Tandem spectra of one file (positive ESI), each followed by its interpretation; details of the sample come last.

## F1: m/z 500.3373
168.1021|100 [C9H14NO2+]
454.3317|52 [C29H44NO3+ (CH2O2 lost)]
142.0864|28 [C7H12NO2+]
455.3357|21
482.3259|16 [C30H44NO4+ (H2O lost)]
150.0912|16 [C9H12NO+]
196.0969|14 [C10H14NO3+]
224.1644|14 [C13H22NO2+]
245.1905|12 [C17H25O+]
169.1044|11
177.1274|10 [C12H17O+]
189.1271|9 [C13H17O+]
151.0749|8 [C9H11O2+]
122.0975|7
437.3090|7
464.3152|7 [C30H42NO3+ (2 H2O lost)]
483.3291|6
159.1165|6 [C12H15+]
273.2222|6 [C19H29O+]
419.2936|5 [C29H39O2+ (CH7NO3 lost)]
121.1014|5 [C9H13+]
380.2986|5
436.3235|5
95.0854|5 [C7H11+]
227.1799|4 [C17H23+]
252.1600|4 [C14H22NO3+]
170.0819|4 [C8H12NO3+]
123.0814|4 [C8H11O+]
What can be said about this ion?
Ion formula C30H46NO5+; adduct and structure open. Confidence 0.97. It comes off at 374 s.

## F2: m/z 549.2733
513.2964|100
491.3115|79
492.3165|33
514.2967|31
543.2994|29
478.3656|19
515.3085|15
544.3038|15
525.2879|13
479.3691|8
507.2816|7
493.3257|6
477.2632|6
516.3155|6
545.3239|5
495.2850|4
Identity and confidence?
No confident match or formula. It comes off at 468 s.

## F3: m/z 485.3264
245.1900|100 [C17H25O+]
257.1901|80 [C18H25O+]
246.1926|24
121.1008|18 [C9H13+]
227.1805|17 [C17H23+]
159.1163|15 [C12H15+]
258.1927|14
421.3103|11 [C29H41O2+ (CH2O2 + H2O lost)]
133.1018|10 [C10H13+]
439.3214|10 [C29H43O3+ (CH2O2 lost)]
119.0858|10 [C9H11+]
147.1161|10 [C11H15+]
173.1328|9 [C13H17+]
187.1482|9 [C14H19+]
229.1939|8
201.1257|8
201.1653|8
271.2028|8
171.1166|7 [C13H15+]
239.1779|7
161.1320|6 [C12H17+]
107.0851|6 [C8H11+]
231.1746|6 [C16H23O+]
145.0999|5
135.1174|5 [C10H15+]
228.1825|5
203.1425|5
215.1407|5
Identity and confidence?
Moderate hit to 3-Oxolanosta-8,24-diene-21,26-dioic acid, CC(=CCCC(C(=O)O)C1CCC2(C)C3=C(CCC12C)C1(C)CCC(=O)C(C)(C)C1CC3)C(=O)O; C30H44O5 as [M+H]+. The formula is firmer than the structure. Class: Lipids and lipid-like molecules > Prenol lipids. It comes off at 433 s.

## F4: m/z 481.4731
226.2173|100 [C14H28NO+]
282.2802|92 [C18H36NO+]
283.2841|18
225.2352|15
281.2949|14 [C18H37N2+]
198.1858|11 [C12H24NO+]
243.2432|11 [C14H31N2O+]
299.3065|10 [C18H39N2O+]
310.3151|10
227.2202|8
254.2451|6
80.9475|5
300.3073|5
Which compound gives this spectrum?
C30H61N2O2+; most likely C30H60N2O2 as [M+H]+. No structure assigned. Confidence 0.97. It comes off at 603 s.
Chance of each structure for C30H60N2O2 [M+H]+: CCCCCCCCCCCCCCCC(=O)NCCNC(=O)CCCCCCCCCCC (in silico), p=0.18; not listed, p=0.82

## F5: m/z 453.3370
311.2374|100 [C22H31O+]
453.3364|46 [C30H45O3+ precursor]
173.1331|28 [C13H17+]
312.2412|28
435.3268|19 [C30H43O2+ (H2O lost)]
309.2222|18 [C22H29O+]
159.1171|17 [C12H15+]
121.1012|14 [C9H13+]
107.0858|13 [C8H11+]
187.1483|13 [C14H19+]
119.0857|12 [C9H11+]
163.1488|12 [C12H19+]
133.1015|11 [C10H13+]
243.1743|11 [C17H23O+]
161.1329|11 [C12H17+]
293.2273|10 [C22H29+]
257.1904|10 [C18H25O+]
185.1324|10 [C14H17+]
145.1015|10 [C11H13+]
171.1175|10 [C13H15+]
245.1912|9 [C17H25O+]
271.2051|9 [C19H27O+]
147.1170|9 [C11H15+]
157.1010|8 [C12H13+]
225.1648|8 [C17H21+]
231.1748|7 [C16H23O+]
313.2493|7
175.1482|7 [C13H19+]
What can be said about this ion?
Ion formula C30H45O3+; adduct and structure open. Class: Prenol lipids. Confidence 1.00. It comes off at 435 s.

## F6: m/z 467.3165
245.1900|100 [C17H25O+]
257.1900|52 [C18H25O+]
121.1014|41 [C9H13+]
133.1011|26 [C10H13+]
159.1158|25
107.0852|23 [C8H11+]
227.1789|22 [C17H23+]
147.1170|20 [C11H15+]
173.1318|20 [C13H17+]
187.1477|18 [C14H19+]
161.1317|18 [C12H17+]
119.0850|18 [C9H11+]
171.1149|16
145.1021|16 [C11H13+]
246.1932|15
258.1937|15
229.1948|14 [C17H25+]
185.1316|13 [C14H17+]
149.1324|13 [C11H17+]
239.1787|12 [C18H23+]
203.1787|12 [C15H23+]
135.1175|11 [C10H15+]
95.0863|11 [C7H11+]
187.1099|11
157.1016|11 [C12H13+]
271.2070|10 [C19H27O+]
201.1258|10
231.1764|10
Which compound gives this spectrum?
Ion formula C30H43O4+; adduct and structure open. Confidence 0.99. It comes off at 434 s.

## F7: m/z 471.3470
229.1944|100 [C17H25+]
173.1324|60 [C13H17+]
435.3269|58 [C30H43O2+ (2 H2O lost)]
159.1164|56 [C12H15+]
161.1322|54 [C12H17+]
295.2412|49 [C22H31+]
187.1479|49 [C14H19+]
241.1949|45 [C18H25+]
313.2519|42 [C22H33O+]
119.0856|40 [C9H11+]
215.1788|38 [C16H23+]
121.1012|35 [C9H13+]
133.1014|35 [C10H13+]
147.1166|33 [C11H15+]
227.1792|32 [C17H23+]
109.1012|30 [C8H13+]
185.1326|30 [C14H17+]
95.0859|30 [C7H11+]
191.1430|29 [C13H19O+]
135.1162|28 [C10H15+]
201.1636|28 [C15H21+]
175.1482|27 [C13H19+]
171.1166|26 [C13H15+]
297.2567|26 [C22H33+]
107.0860|25 [C8H11+]
255.2103|25 [C19H27+]
199.1480|25 [C15H19+]
213.1637|24 [C16H21+]
Identity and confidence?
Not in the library, but it fragments like Trametenolic acid (CC(C)=CCCC(C(=O)O)C1CCC2(C)C3=C(CCC12C)C1(C)CCC(O)C(C)(C)C1CC3) offset by +13.9793 = +O -H2. (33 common, 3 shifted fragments) So [M+H]+ of C30H46O4. Suggests CH2 oxidized to a carbonyl. The scaffold is a hypothesis. It comes off at 475 s.

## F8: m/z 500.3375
168.1022|100 [C9H14NO2+]
454.3317|49 [C29H44NO3+ (CH2O2 lost)]
142.0861|31 [C7H12NO2+]
150.0918|17 [C9H12NO+]
224.1645|17 [C13H22NO2+]
455.3339|15
196.0969|14 [C10H14NO3+]
482.3264|13 [C30H44NO4+ (H2O lost)]
245.1899|11 [C17H25O+]
189.1274|11 [C13H17O+]
169.1049|11
151.0756|10 [C9H11O2+]
177.1276|10 [C12H17O+]
122.0963|9 [C8H12N+]
121.1010|8 [C9H13+]
273.2210|7 [C19H29O+]
464.3166|6 [C30H42NO3+ (2 H2O lost)]
437.3064|6 [C29H41O3+ (CH5NO2 lost)]
159.1167|6 [C12H15+]
95.0860|5 [C7H11+]
436.3206|5 [C29H42NO2+ (CH2O2 + H2O lost)]
123.0803|5 [C8H11O+]
380.2948|5 [C26H38NO+]
483.3299|5
252.1591|5 [C14H22NO3+]
94.0647|5 [C6H8N+]
133.1005|5 [C10H13+]
313.2528|5 [C22H33O+]
Best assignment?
Ion formula C30H46NO5+; adduct and structure open. Confidence 0.97. It comes off at 375 s.

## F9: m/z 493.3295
493.3287|100 [C30H46NaO4+ precursor]
311.2384|25 [C22H31O+]
453.3376|12 [C30H45O3+ (HNaO lost)]
173.1320|10 [C13H17+]
312.2424|10
435.3253|9
159.1161|6 [C12H15+]
107.0848|5 [C8H11+]
454.3380|5
245.1899|5 [C17H25O+]
187.1482|5 [C14H19+]
133.1022|4 [C10H13+]
171.1172|4 [C13H15+]
293.2258|4 [C22H29+]
257.1907|4 [C18H25O+]
185.1317|3 [C14H17+]
145.0998|3
213.1663|3
243.1760|3
491.3167|3
121.1023|3
231.1738|3 [C16H23O+]
407.3343|3
189.1606|3
310.2252|2
227.1819|2
139.1117|2 [C9H15O+]
417.3123|2 [C28H42NaO+ (C2H4O3 lost)]
What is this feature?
C30H46NaO4+; most likely C30H46O4 as [M+Na]+. No structure assigned. Confidence 0.94. It comes off at 436 s.

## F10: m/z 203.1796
119.0850|100 [C9H11+ (C6H12 lost)]
105.0701|75 [C8H9+ (C7H14 lost)]
147.1176|57 [C11H15+ (C4H8 lost)]
145.1022|44 [C11H13+ (C4H10 lost)]
131.0852|31 [C10H11+ (C5H12 lost)]
133.1017|26 [C10H13+ (C5H10 lost)]
117.0685|23
107.0862|20 [C8H11+ (C7H12 lost)]
121.1006|16 [C9H13+ (C6H10 lost)]
91.0550|16 [C7H7+]
120.0893|15
132.0904|14
203.1789|13 [C15H23+ precursor]
109.1007|12 [C8H13+ (C7H10 lost)]
159.1192|12
95.0851|12 [C7H11+]
79.0534|12 [C6H7+]
81.0704|10 [C6H9+]
93.0670|10
130.0762|10
161.1303|10
148.1232|9
123.1174|8 [C9H15+ (C6H8 lost)]
135.1151|7
129.0722|7
160.1245|6
173.1337|6
103.0545|6 [C8H7+]
Which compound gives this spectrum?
Ion formula C15H23+; adduct and structure open. Confidence 1.00. It comes off at 374 s.

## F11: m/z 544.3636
526.3525|100 [C32H48NO5+ (H2O lost)]
169.0861|55 [C9H13O3+]
516.3674|45 [C31H50NO5+ (CO lost)]
527.3550|40
544.3620|30 [C32H50NO6+ precursor]
437.3066|25 [C29H41O3+]
240.1233|25 [C12H18NO4+]
186.1123|21 [C9H16NO3+]
542.3876|19
273.2212|17 [C19H29O+]
419.2932|16 [C29H39O2+]
151.0758|14 [C9H11O2+]
517.3690|13
214.1039|13
123.0803|13 [C8H11O+]
381.2777|11 [C26H37O2+]
177.1283|10 [C12H17O+]
541.3695|10
125.0596|10 [C7H9O2+]
245.1895|9 [C17H25O+]
438.3077|9
442.3309|9 [C28H44NO3+]
323.2355|8
97.0648|7 [C6H9O+]
189.1269|7 [C13H17O+]
170.0900|7
232.1174|7 [C10H18NO5+]
159.1163|7 [C12H15+]
Best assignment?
Ion formula C32H50NO6+; adduct and structure open. Confidence 0.97. It comes off at 377 s.

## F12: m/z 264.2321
121.1011|100 [C9H13+]
149.1330|33 [C11H17+]
93.0699|26 [C7H9+]
107.0853|16 [C8H11+]
205.1955|12 [C15H25+ (C2H5NO lost)]
95.0852|11 [C7H11+]
135.1164|11 [C10H15+]
122.1055|11
81.0704|11 [C6H9+]
109.1010|10 [C8H13+]
123.1158|6
105.0696|5 [C8H9+]
Which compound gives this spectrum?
Ion formula C17H30NO+; adduct and structure open. Class: Prenol lipids. Confidence 1.00. It comes off at 401 s.

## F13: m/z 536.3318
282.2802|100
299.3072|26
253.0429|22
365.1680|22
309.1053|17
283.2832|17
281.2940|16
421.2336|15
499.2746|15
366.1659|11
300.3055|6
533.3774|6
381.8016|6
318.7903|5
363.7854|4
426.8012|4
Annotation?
Unassigned. It comes off at 588 s.

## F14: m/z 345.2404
345.2397|100 [C20H34NaO3+ precursor]
193.1203|14 [C10H18NaO2+]
343.2234|6
327.2343|2
Annotation?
Ion formula C20H34NaO3+; adduct and structure open. Confidence 0.94. It comes off at 389 s.

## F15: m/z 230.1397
230.1398|100 [C12H16N5+ precursor]
124.0871|72 [C6H10N3+]
148.0868|27 [C8H10N3+ (C4H6N2 lost)]
107.0602|26 [C6H7N2+]
149.0830|17 [C7H9N4+ (C5H7N lost)]
118.9672|10
189.1130|7 [C10H13N4+ (C2H3N lost)]
125.0908|7
108.0651|5
100.9567|5
172.0871|5 [C10H10N3+ (C2H6N2 lost)]
119.9742|5
Which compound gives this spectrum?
Ion formula C12H16N5+; adduct and structure open. Class: Diazines. Confidence 1.00. It comes off at 734 s.

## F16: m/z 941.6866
453.3368|100 [C30H45O3+]
454.3402|32
311.2376|15 [C22H31O+]
435.3266|9 [C30H43O2+]
455.3431|6
What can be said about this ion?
Ion formula C60H93O8+; adduct and structure open. Confidence 0.95. It comes off at 437 s.

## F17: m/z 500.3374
168.1018|100 [C9H14NO2+]
454.3318|52 [C29H44NO3+ (CH2O2 lost)]
142.0863|35 [C7H12NO2+]
196.0969|21 [C10H14NO3+]
224.1639|19 [C13H22NO2+]
150.0915|18 [C9H12NO+]
455.3347|17
482.3268|16 [C30H44NO4+ (H2O lost)]
151.0754|15 [C9H11O2+]
245.1896|13 [C17H25O+]
189.1276|13 [C13H17O+]
169.1039|11
177.1277|11 [C12H17O+]
159.1165|9 [C12H15+]
122.0970|8 [C8H12N+]
121.1010|8 [C9H13+]
436.3210|7 [C29H42NO2+ (CH2O2 + H2O lost)]
95.0861|7 [C7H11+]
464.3156|7 [C30H42NO3+ (2 H2O lost)]
252.1598|7 [C14H22NO3+]
214.1075|7 [C10H16NO4+]
437.3076|7
185.1330|7 [C14H17+]
124.0761|6 [C7H10NO+]
170.0816|6 [C8H12NO3+]
273.2208|6 [C19H29O+]
123.0804|6 [C8H11O+]
500.3359|6 [C30H46NO5+ precursor]
What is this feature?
Ion formula C30H46NO5+; adduct and structure open. Confidence 0.97. It comes off at 378 s.

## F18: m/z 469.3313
245.1895|100 [C17H25O+]
257.1903|99 [C18H25O+]
311.2364|82 [C22H31O+]
159.1169|57 [C12H15+]
173.1325|55 [C13H17+]
161.1319|54 [C12H17+]
187.1495|46
147.1151|44
121.1010|43 [C9H13+]
109.1013|43 [C8H13+]
313.2519|42 [C22H33O+]
271.2054|40 [C19H27O+]
312.2418|38
119.0859|37 [C9H11+]
227.1797|36 [C17H23+]
231.1739|36 [C16H23O+]
133.1013|35 [C10H13+]
258.1935|35
145.1018|33 [C11H13+]
171.1163|33 [C13H15+]
95.0855|32 [C7H11+]
451.3182|32
135.1180|31
185.1322|29 [C14H17+]
131.0856|25 [C10H11+]
175.1476|25 [C13H19+]
243.1736|25 [C17H23O+]
107.0863|24 [C8H11+]
Identity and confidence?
Ion formula C30H45O4+; adduct and structure open. Confidence 1.00. It comes off at 461 s.

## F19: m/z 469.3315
229.1952|100 [C17H25+]
159.1165|100 [C12H15+]
311.2359|75 [C22H31O+]
173.1319|75 [C13H17+]
245.1896|72 [C17H25O+]
161.1320|72 [C12H17+]
95.0854|71 [C7H11+]
187.1475|71 [C14H19+]
121.1006|67 [C9H13+]
227.1796|63 [C17H23+]
147.1171|61 [C11H15+]
133.1003|59
241.1958|57 [C18H25+]
171.1157|55
295.2419|51 [C22H31+]
145.1021|51 [C11H13+]
257.1898|51 [C18H25O+]
119.0847|47 [C9H11+]
135.1169|47 [C10H15+]
109.1012|46 [C8H13+]
313.2536|45 [C22H33O+]
149.1324|45 [C11H17+]
435.3232|44
213.1649|43 [C16H21+]
175.1480|41 [C13H19+]
215.1809|35
107.0864|34 [C8H11+]
451.3228|31 [C30H43O3+ (H2O lost)]
Best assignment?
Ion formula C30H45O4+; adduct and structure open. Confidence 0.98. It comes off at 470 s.

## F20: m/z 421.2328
421.2333|100 [C18H39NaO7P+ precursor]
321.1439|71 [C12H27NaO6P+]
146.9810|45 [C2H5NaO4P+]
221.0561|35 [C6H15NaO5P+]
419.1822|21
322.1519|9
203.0444|9 [C6H13NaO4P+]
222.0611|4
Which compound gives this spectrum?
C18H39NaO7P+; most likely C18H39O7P as [M+Na]+. No structure assigned. Class: Organic phosphoric acids and derivatives. Confidence 0.98. It comes off at 413 s.
Chance of each structure for C18H39O7P [M+Na]+: Tri(butoxyethyl)phosphate, CCCCOCCOP(=O)(OCCOCCCC)OCCOCCCC, p=0.17; not listed, p=0.83

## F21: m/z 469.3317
245.1900|100 [C17H25O+]
257.1902|56 [C18H25O+]
227.1802|26 [C17H23+]
161.1323|24 [C12H17+]
159.1164|23 [C12H15+]
121.1016|23 [C9H13+]
185.0815|22
173.1322|21 [C13H17+]
311.2362|19
271.2040|19
147.1176|18 [C11H15+]
246.1925|17
105.0684|16
133.1012|16 [C10H13+]
119.0858|15 [C9H11+]
187.1486|15 [C14H19+]
185.1313|15
258.1916|13
109.1021|12 [C8H13+]
157.1022|12 [C12H13+]
171.1170|12 [C13H15+]
243.1747|11
312.2373|11
203.1444|11
405.3183|11
123.1170|10 [C9H15+]
177.1275|10 [C12H17O+]
187.1099|10
Annotation?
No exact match. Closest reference: 3-Oxolanosta-8,24-diene-21,26-dioic acid, CC(=CCCC(C(=O)O)C1CCC2(C)C3=C(CCC12C)C1(C)CCC(=O)C(C)(C)C1CC3)C(=O)O ([M+H-H2O]+ 467.3156), shifted by +2.0157 (+H2). 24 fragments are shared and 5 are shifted. Ion formula C30H45O4+. The link is tentative. It comes off at 376 s.

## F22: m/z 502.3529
168.1018|100 [C9H14NO2+]
438.3367|69 [C29H44NO2+ (CH2O2 + H2O lost)]
142.0859|32 [C7H12NO2+]
196.0968|26 [C10H14NO3+]
187.1485|24 [C14H19+]
466.3308|23 [C30H44NO3+ (2 H2O lost)]
439.3397|22
224.1645|21 [C13H22NO2+]
484.3425|19 [C30H46NO4+ (H2O lost)]
150.0914|17 [C9H12NO+]
252.1597|16 [C14H22NO3+]
168.0655|14 [C8H10NO3+]
500.3898|14
161.1320|14 [C12H17+]
151.0751|14 [C9H11O2+]
215.1792|11 [C16H23+]
169.1047|11
229.1949|11 [C17H25+]
173.1320|11 [C13H17+]
342.2425|10 [C22H32NO2+]
214.1084|9 [C10H16NO4+]
456.3483|9 [C29H46NO3+ (CH2O2 lost)]
145.1016|9 [C11H13+]
119.0856|9 [C9H11+]
182.1178|8 [C10H16NO2+]
159.1176|8 [C12H15+]
227.1793|8 [C17H23+]
121.1007|8 [C9H13+]
Identity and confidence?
Ion formula C30H48NO5+; adduct and structure open. Confidence 0.99. It comes off at 384 s.

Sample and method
Species: Acinonyx jubatus
Instrument: maXis
Dataset: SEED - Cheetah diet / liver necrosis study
Keywords: cheetah, liver, diet, food, fecal
Accession: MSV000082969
